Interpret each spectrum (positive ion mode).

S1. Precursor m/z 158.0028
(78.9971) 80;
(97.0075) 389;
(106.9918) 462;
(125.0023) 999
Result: No annotation. Elutes at 3.7 min.

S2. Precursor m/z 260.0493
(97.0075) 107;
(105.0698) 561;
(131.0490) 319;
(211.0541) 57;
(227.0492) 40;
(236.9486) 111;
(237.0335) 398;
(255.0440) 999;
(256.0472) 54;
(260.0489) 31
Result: Unassigned. Elutes at 3.8 min.

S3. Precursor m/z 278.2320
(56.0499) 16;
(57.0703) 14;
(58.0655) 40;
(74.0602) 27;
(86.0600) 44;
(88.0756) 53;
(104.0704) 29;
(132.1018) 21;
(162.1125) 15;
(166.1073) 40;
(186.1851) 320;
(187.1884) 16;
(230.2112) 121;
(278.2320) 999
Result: The ion is C14H32NO4+. Confidence 0.97. Elutes at 3.8 min.

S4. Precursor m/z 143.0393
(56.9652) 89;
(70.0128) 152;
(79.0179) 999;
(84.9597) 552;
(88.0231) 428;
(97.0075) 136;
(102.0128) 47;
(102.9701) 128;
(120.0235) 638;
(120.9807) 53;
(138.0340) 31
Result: No confident match or formula. Elutes at 3.7 min.

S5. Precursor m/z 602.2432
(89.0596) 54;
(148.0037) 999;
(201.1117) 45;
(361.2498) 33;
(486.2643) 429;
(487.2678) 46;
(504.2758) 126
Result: taurodeoxycholic acid 3-sulfate, CC(CCC(=O)NCCS(=O)(=O)O)C1CCC2C3CCC4CC(OS(=O)(=O)O)CCC4(C)C3CC(O)C12C or a close isomer (C26H45NO9S2, [M+Na]+). Class: Steroids and steroid derivatives. Confidence 0.96. Elutes at 3.8 min.
Chance of each structure for C26H45NO9S2 [M+Na]+: taurodeoxycholic acid 3-sulfate, CC(CCC(=O)NCCS(=O)(=O)O)C1CCC2C3CCC4CC(OS(=O)(=O)O)CCC4(C)C3CC(O)C12C 0.34; Taurochenodeoxycholic acid 3-sulfate, CC(CCC(=O)NCCS(=O)(=O)O)C1CCC2C3C(O)CC4CC(OS(=O)(=O)O)CCC4(C)C3CCC12C 0.08; Taurochenodeoxycholic acid 7-sulfate, CC(CCC(=O)NCCS(=O)(=O)O)C1CCC2C3C(OS(=O)(=O)O)CC4CC(O)CCC4(C)C3CCC12C 0.05; not listed 0.53

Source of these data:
Organism: Homo sapiens
Mass spectrometer: Q Exactive
Study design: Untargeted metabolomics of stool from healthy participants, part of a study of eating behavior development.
Extract: ethanol-water (9:1)
Clinical group: healthy
Method: C18 RP-UHPLC, Q Exactive, positive mode
Material: stool
Dataset: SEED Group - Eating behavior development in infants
